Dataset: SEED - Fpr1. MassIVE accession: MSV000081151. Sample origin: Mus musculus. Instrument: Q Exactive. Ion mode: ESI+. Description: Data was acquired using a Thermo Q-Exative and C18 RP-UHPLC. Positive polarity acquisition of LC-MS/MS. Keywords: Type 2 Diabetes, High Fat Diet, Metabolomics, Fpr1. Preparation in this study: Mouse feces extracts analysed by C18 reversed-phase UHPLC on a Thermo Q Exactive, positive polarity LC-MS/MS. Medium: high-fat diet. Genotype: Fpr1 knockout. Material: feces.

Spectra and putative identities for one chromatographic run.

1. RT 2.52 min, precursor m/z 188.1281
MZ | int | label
69.070 | 3 | 
82.065 | 6 | C5H8N+
83.086 | 3 | 
88.953 | 4 | 
93.070 | 5 | C7H9+ (C2H9NO3 lost)
95.086 | 7 | C7H11+ (C2H7NO3 lost)
96.044 | 5 | C5H6NO+ (C4H12O2 lost)
96.081 | 6 | C6H10N+ (C3H8O3 lost)
97.065 | 3 | 
110.060 | 10 | C6H8NO+ (C3H10O2 lost)
110.096 | 45 | C7H12N+ (C2H6O3 lost)
125.096 | 3 | 
137.987 | 3 | 
138.091 | 100 | C8H12NO+ (CH6O2 lost)
139.095 | 5 | 
140.107 | 12 | C8H14NO+ (CH4O2 lost)
156.102 | 40 | C8H14NO2+ (CH4O lost)
165.981 | 4 | 
170.118 | 48 | C9H16NO2+ (H2O lost)
171.121 | 4 | 
Assignment: C9H18NO3+; most likely C9H17NO3 as [M+H]+. No structure assigned. (p = 0.99)

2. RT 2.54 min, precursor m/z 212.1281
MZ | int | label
64.993 | 3 | 
69.976 | 3 | 
70.066 | 4 | C4H8N+
83.022 | 7 | 
84.960 | 4 | 
86.097 | 14 | C5H12N+
88.953 | 6 | 
91.054 | 4 | 
105.033 | 4 | 
124.076 | 100 | C7H10NO+ (C4H8O2 lost)
126.092 | 6 | C7H12NO+ (C4H6O2 lost)
138.091 | 48 | C8H12NO+ (C3H6O2 lost)
143.998 | 4 | 
149.059 | 5 | C9H9O2+ (C2H9NO lost)
154.914 | 4 | 
155.975 | 3 | 
166.123 | 12 | C10H16NO+ (CH2O2 lost)
188.920 | 14 | 
194.118 | 26 | C11H16NO2+ (H2O lost)
206.932 | 5 | 
212.127 | 22 | C11H18NO3+ precursor
Assignment: Ion formula C11H18NO3+; adduct and structure open. (p = 1.00)

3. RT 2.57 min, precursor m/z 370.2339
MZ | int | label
70.065 | 1 | 
72.081 | 2 | 
81.070 | 1 | 
83.061 | 1 | 
86.096 | 3 | C5H12N+
93.044 | 1 | 
95.060 | 6 | C5H7N2+
110.071 | 44 | C5H8N3+
111.062 | 1 | 
112.087 | 5 | C5H10N3+
124.076 | 1 | 
138.092 | 2 | 
156.077 | 20 | C6H10N3O2+
324.228 | 21 | C17H30N3O3+ (CH2O2 lost)
326.243 | 2 | 
370.234 | 100 | C18H32N3O5+ precursor
Assignment: Tentative composition C18H32N3O5+. Likely class: Carboxylic acids and derivatives. (p = 0.84)

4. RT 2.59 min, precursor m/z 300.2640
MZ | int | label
70.065 | 5 | C4H8N+
84.081 | 2 | 
89.060 | 4 | 
113.067 | 2 | 
128.107 | 64 | C7H14NO+
129.110 | 3 | 
142.123 | 59 | C8H16NO+
156.138 | 3 | C9H18NO+
168.139 | 4 | C10H18NO+
171.105 | 2 | 
300.264 | 100 | C16H34N3O2+ precursor
Assignment: Ion formula C16H34N3O2+; adduct and structure open. (p = 0.92)

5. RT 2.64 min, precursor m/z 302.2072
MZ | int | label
75.056 | 5 | C2H7N2O+
84.960 | 4 | 
86.097 | 76 | C5H12N+
132.102 | 18 | C6H14NO2+
143.118 | 100 | C7H15N2O+
144.121 | 4 | 
171.113 | 17 | C8H15N2O2+
180.102 | 10 | 
237.909 | 2 | 
256.884 | 5 | 
Assignment: C14H28N3O4+; most likely C14H27N3O4 as [M+H]+. No structure assigned. (p = 0.98).
Structure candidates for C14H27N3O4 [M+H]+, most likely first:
  Gly-Ile-Ile, CCC(C)C(NC(=O)C(NC(=O)CN)C(C)CC)C(=O)O: 0.17
  Gly-Leu-Ile, CCC(C)C(NC(=O)C(CC(C)C)NC(=O)CN)C(=O)O: 0.05
  Gly-Ile-Leu, CCC(C)C(NC(=O)CN)C(=O)NC(CC(C)C)C(=O)O: 0.04
  something else: 0.74

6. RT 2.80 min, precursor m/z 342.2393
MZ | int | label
70.065 | 92 | C4H8N+
83.120 | 3 | 
86.096 | 71 | C5H12N+
95.987 | 4 | 
105.034 | 7 | 
110.071 | 23 | 
163.076 | 5 | 
183.149 | 16 | C10H19N2O+
204.063 | 3 | 
211.145 | 8 | C11H19N2O2+
229.155 | 100 | C11H21N2O3+
230.157 | 5 | 
255.259 | 4 | 
342.239 | 7 | C17H32N3O4+ precursor
Assignment: [M+H]+, C17H31N3O4, O=C(O)C(NC(=O)C1CCCN1C(=O)C(N)C(C)CC)C(C)CC, diprotin A [level 2] Regioisomers cannot be ruled out by MS2.

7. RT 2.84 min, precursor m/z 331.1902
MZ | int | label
81.070 | 15 | C6H9+
93.070 | 13 | C7H9+
95.086 | 11 | C7H11+
105.070 | 23 | C8H9+
107.085 | 10 | C8H11+
119.086 | 10 | C9H11+
131.086 | 8 | C10H11+
133.101 | 8 | C10H13+
145.101 | 17 | C11H13+
147.117 | 14 | C11H15+
149.060 | 19 | C9H9O2+
155.085 | 7 | C12H11+
157.101 | 11 | C12H13+
159.081 | 10 | C11H11O+
159.117 | 7 | C12H15+
161.097 | 7 | C11H13O+
173.096 | 10 | C12H13O+
175.111 | 10 | C12H15O+
183.117 | 11 | C14H15+
185.096 | 8 | C13H13O+
197.132 | 7 | C15H17+
207.118 | 9 | 
209.133 | 7 | C16H17+
223.148 | 8 | C17H19+
225.164 | 28 | C17H21+
239.180 | 8 | C18H23+ (C2H4O4 lost)
249.164 | 36 | C19H21+ (CH6O4 lost)
253.158 | 7 | C18H21O+ (C2H6O3 lost)
267.174 | 45 | C19H23O+ (CH2O2 + H2O lost)
268.178 | 7 | 
271.169 | 18 | C18H23O2+ (C2H4O2 lost)
285.184 | 23 | C19H25O2+ (CH2O2 lost)
295.169 | 28 | C20H23O2+ (2 H2O lost)
313.179 | 60 | C20H25O3+ (H2O lost)
314.182 | 8 | 
331.190 | 100 | C20H27O4+ precursor
Assignment: Ion formula C20H27O4+; adduct and structure open. (p = 0.98)

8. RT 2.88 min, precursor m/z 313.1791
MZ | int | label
59.050 | 22 | C3H7O+
84.960 | 12 | 
105.070 | 9 | C8H9+
119.086 | 16 | C9H11+
120.081 | 21 | 
131.086 | 3 | C10H11+
145.101 | 7 | C11H13+
157.101 | 7 | C12H13+
159.117 | 3 | C12H15+
167.086 | 3 | C13H11+
169.101 | 3 | C13H13+
174.901 | 8 | 
181.101 | 7 | C14H13+
183.117 | 4 | C14H15+
189.128 | 7 | C13H17O+
192.911 | 15 | 
193.102 | 3 | C15H13+
195.117 | 9 | C15H15+
207.118 | 8 | C16H15+
209.133 | 48 | C16H17+
210.922 | 4 | 
219.118 | 8 | 
220.906 | 13 | 
234.141 | 14 | C18H18+•
235.147 | 4 | 
238.916 | 3 | 
248.901 | 30 | 
249.164 | 23 | C19H21+ (CH2O2 + H2O lost)
251.180 | 13 | C19H23+ (CH2O3 lost)
252.151 | 25 | C18H20O+•
266.912 | 16 | 
267.174 | 31 | C19H23O+ (CH2O2 lost)
280.146 | 8 | C19H20O2+•
295.169 | 54 | C20H23O2+ (H2O lost)
296.173 | 3 | 
313.180 | 100 | C20H25O3+ precursor
Assignment: Formula only (level 4): ion C20H25O3+; adduct uncertain. Possibly an in-source product of 7.

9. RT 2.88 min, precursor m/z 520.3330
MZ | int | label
87.044 | 8 | C4H7O2+
89.060 | 100 | C4H9O2+ (piece *CCOCCO)
131.071 | 4 | C6H11O3+
133.086 | 60 | C6H13O3+ (piece *CCOCCOCCO)
177.112 | 15 | C8H17O4+ (piece *CCOCCOCCOCCO)
503.307 | 5 | C22H47O12+ (NH3 lost)
Assignment: Level 2: undecaethylene glycol | C22H46O12 | [M+NH4]+ | OCCOCCOCCOCCOCCOCCOCCOCCOCCOCCOCCO. Compound class: Organic oxygen compounds / Organooxygen compounds.

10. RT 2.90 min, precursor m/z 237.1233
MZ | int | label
90.977 | 2 | 
96.081 | 8 | C6H10N+
112.039 | 23 | C5H6NO2+
124.076 | 100 | C7H10NO+
126.091 | 12 | C7H12NO+
134.904 | 7 | 
138.091 | 6 | C8H12NO+ (C4H5NO2 lost)
172.977 | 6 | 
213.922 | 12 | 
214.914 | 11 | 
237.126 | 2 | 
Assignment: Ion formula C12H17N2O3+; adduct and structure open. (p = 0.99)

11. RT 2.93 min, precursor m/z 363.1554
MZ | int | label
57.071 | 2 | 
122.097 | 2 | 
124.076 | 5 | C7H10NO+
136.076 | 7 | C8H10NO+
149.024 | 2 | 
152.071 | 45 | C8H10NO2+
166.086 | 44 | C9H12NO2+
194.081 | 100 | C10H12NO3+
195.085 | 7 | 
275.138 | 12 | C15H19N2O3+ (C3H4O3 lost)
281.190 | 5 | 
299.201 | 5 | 
303.133 | 10 | C16H19N2O4+ (C2H4O2 lost)
309.185 | 4 | 
317.149 | 5 | C17H21N2O4+ (CH2O2 lost)
317.211 | 4 | 
335.162 | 4 | 
345.144 | 13 | C18H21N2O5+ (H2O lost)
345.207 | 5 | 
363.152 | 11 | C18H23N2O6+ precursor
Assignment: C18H23N2O6+; most likely C18H22N2O6 as [M+H]+. No structure assigned. (p = 0.94)

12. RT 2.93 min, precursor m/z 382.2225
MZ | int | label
81.070 | 5 | C6H9+
92.883 | 4 | 
95.086 | 5 | C7H11+
119.085 | 7 | C9H11+
131.085 | 5 | C10H11+
209.133 | 18 | C16H17+
214.108 | 7 | C10H16NO4+
247.148 | 24 | C19H19+
265.159 | 100 | C19H21O+
266.162 | 7 | 
283.170 | 32 | C19H23O2+ (CH9NO4 lost)
311.163 | 33 | C20H23O3+ (H9NO3 lost)
329.175 | 45 | C20H25O4+ (2 H2O + NH3 lost)
346.153 | 5 | 
347.187 | 19 | C20H27O5+ (H2O + NH3 lost)
363.156 | 11 | 
Assignment: C20H32NO6+; most likely C20H28O6 as [M+NH4]+. No structure assigned. Likely class: Prenol lipids. (p = 0.96)

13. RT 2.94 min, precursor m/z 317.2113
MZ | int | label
81.070 | 19 | C6H9+
86.096 | 5 | 
91.054 | 4 | C7H7+
93.070 | 7 | C7H9+
95.086 | 4 | C7H11+
97.065 | 4 | C6H9O+
105.070 | 8 | C8H9+
107.086 | 6 | C8H11+
109.065 | 8 | C7H9O+
119.086 | 5 | C9H11+
123.117 | 6 | C9H15+
145.102 | 5 | C11H13+
147.117 | 9 | C11H15+
148.075 | 14 | 
158.118 | 6 | 
159.117 | 19 | C12H15+
173.131 | 4 | 
178.951 | 4 | 
197.133 | 7 | C15H17+
211.148 | 5 | C16H19+
213.163 | 5 | 
253.196 | 28 | C19H25+ (CH2O2 + H2O lost)
259.171 | 6 | 
271.205 | 23 | C19H27O+ (CH2O2 lost)
281.191 | 15 | C20H25O+ (2 H2O lost)
299.201 | 58 | C20H27O2+ (H2O lost)
317.211 | 100 | C20H29O3+ precursor
Assignment: C20H29O3+; most likely C20H28O3 as [M+H]+. No structure assigned. (p = 0.82).
Structure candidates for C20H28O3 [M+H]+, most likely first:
  CC12CCC3C(CC=C4CC(C(=O)O)CCC43C)C1CCC2=O: 0.06
  CC12CCC3C(CCC4CC(=O)C(C=O)CC43C)C1CCC2=O: 0.05
  CC12CCC3C(CC=C4CC(O)CCC43C)C1CC(C=O)C2=O: 0.04
  something else: 0.85

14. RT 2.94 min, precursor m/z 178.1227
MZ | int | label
55.935 | 3 | 
58.066 | 22 | C3H8N+
59.073 | 1 | 
72.937 | 1 | 
84.960 | 1 | 
88.022 | 2 | 
88.969 | 2 | 
90.948 | 1 | 
91.054 | 15 | C7H7+ (C4H9NO lost)
102.948 | 1 | 
105.070 | 1 | 
113.964 | 2 | 
114.948 | 1 | 
118.086 | 2 | 
119.049 | 49 | C8H7O+ (C3H9N lost)
121.029 | 2 | 
122.029 | 1 | 
125.961 | 1 | 
128.951 | 9 | 
131.974 | 12 | 
133.101 | 1 | 
135.945 | 1 | 
140.951 | 1 | 
141.959 | 2 | 
144.983 | 1 | 
146.961 | 6 | 
149.985 | 5 | 
153.956 | 2 | 
155.975 | 11 | 
159.970 | 2 | 
161.096 | 1 | 
178.123 | 100 | C11H16NO+ precursor
Assignment: Ion formula C11H16NO+; adduct and structure open. (p = 0.99).
Structure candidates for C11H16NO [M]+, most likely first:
  (2-formylphenyl)methyl-trimethylazanium, C[N+](C)(C)Cc1ccccc1C=O: 0.30
  (3-formylphenyl)methyl-trimethylazanium, C[N+](C)(C)Cc1cccc(C=O)c1: 0.27
  trimethyl(phenacyl)azanium, C[N+](C)(C)CC(=O)c1ccccc1: 0.10
  (4-formylphenyl)methyl-trimethylazanium, C[N+](C)(C)Cc1ccc(C=O)cc1: 0.08
  something else: 0.25

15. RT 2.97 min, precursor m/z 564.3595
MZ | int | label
87.044 | 11 | C4H7O2+
89.060 | 100 | C4H9O2+ (piece *CCOCCO)
90.063 | 2 | 
131.070 | 5 | C6H11O3+
133.086 | 64 | C6H13O3+ (piece *CCOCCOCCO)
177.112 | 17 | C8H17O4+ (piece *CCOCCOCCOCCO)
Assignment: [M+NH4]+, C24H50O13, OCCOCCOCCOCCOCCOCCOCCOCCOCCOCCOCCOCCO, dodecaethylene glycol [level 2]

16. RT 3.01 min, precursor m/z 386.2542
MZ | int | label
84.081 | 6 | 
86.096 | 7 | 
119.085 | 6 | C9H11+
131.085 | 5 | C10H11+
133.101 | 10 | C10H13+
145.101 | 5 | C11H13+
147.081 | 5 | C10H11O+
149.096 | 40 | C10H13O+
159.117 | 6 | C12H15+
180.102 | 10 | C10H14NO2+
213.164 | 5 | 
227.177 | 5 | 
231.139 | 5 | 
232.927 | 6 | 
251.180 | 40 | C19H23+
269.189 | 82 | C19H25O+
270.193 | 9 | 
279.174 | 10 | 
287.028 | 7 | 
287.200 | 27 | C19H27O2+ (CH9NO4 lost)
297.184 | 74 | C20H25O2+ (H11NO4 lost)
298.187 | 9 | 
315.196 | 76 | C20H27O3+ (H9NO3 lost)
333.206 | 100 | C20H29O4+ (2 H2O + NH3 lost)
334.210 | 6 | 
351.217 | 55 | C20H31O5+ (H2O + NH3 lost)
363.121 | 8 | 
Assignment: C20H36NO6+; most likely C20H32O6 as [M+NH4]+. No structure assigned. (p = 0.99)

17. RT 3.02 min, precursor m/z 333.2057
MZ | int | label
81.070 | 20 | C6H9+
93.070 | 5 | C7H9+
95.085 | 13 | C7H11+
105.070 | 13 | C8H9+
107.085 | 14 | C8H11+
119.085 | 13 | C9H11+
121.065 | 5 | C8H9O+
121.102 | 10 | C9H13+
131.085 | 14 | C10H11+
133.101 | 13 | C10H13+
143.085 | 12 | C11H11+
145.101 | 24 | C11H13+
147.117 | 7 | C11H15+
149.060 | 17 | C9H9O2+
149.096 | 24 | C10H13O+
157.101 | 21 | C12H13+
159.117 | 24 | C12H15+
161.096 | 5 | C11H13O+
169.101 | 11 | C13H13+
171.116 | 16 | C13H15+
175.112 | 10 | C12H15O+
183.117 | 6 | C14H15+
195.117 | 20 | 
209.133 | 25 | 
241.195 | 14 | C18H25+ (C2H4O4 lost)
251.179 | 84 | C19H23+ (CH6O4 lost)
252.183 | 7 | 
255.137 | 12 | C17H19O2+ (C3H10O2 lost)
269.190 | 78 | C19H25O+ (CH2O2 + H2O lost)
270.193 | 6 | 
279.175 | 16 | C20H23O+ (3 H2O lost)
287.200 | 27 | C19H27O2+ (CH2O2 lost)
297.184 | 100 | C20H25O2+ (2 H2O lost)
298.187 | 5 | 
315.195 | 54 | C20H27O3+ (H2O lost)
333.206 | 40 | C20H29O4+ precursor
Assignment: Ion formula C20H29O4+; adduct and structure open. (p = 1.00)

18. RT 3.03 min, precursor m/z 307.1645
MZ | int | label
124.075 | 3 | 
126.091 | 5 | C7H12NO+
136.076 | 12 | C8H10NO+
138.091 | 32 | C8H12NO+
152.070 | 17 | C8H10NO2+
164.071 | 100 | C9H10NO2+
165.074 | 5 | 
170.081 | 5 | C8H12NO3+
182.081 | 23 | C9H12NO3+
289.155 | 4 | 
307.164 | 4 | C16H23N2O4+ precursor
Assignment: Ion formula C16H23N2O4+; adduct and structure open. (p = 0.99)
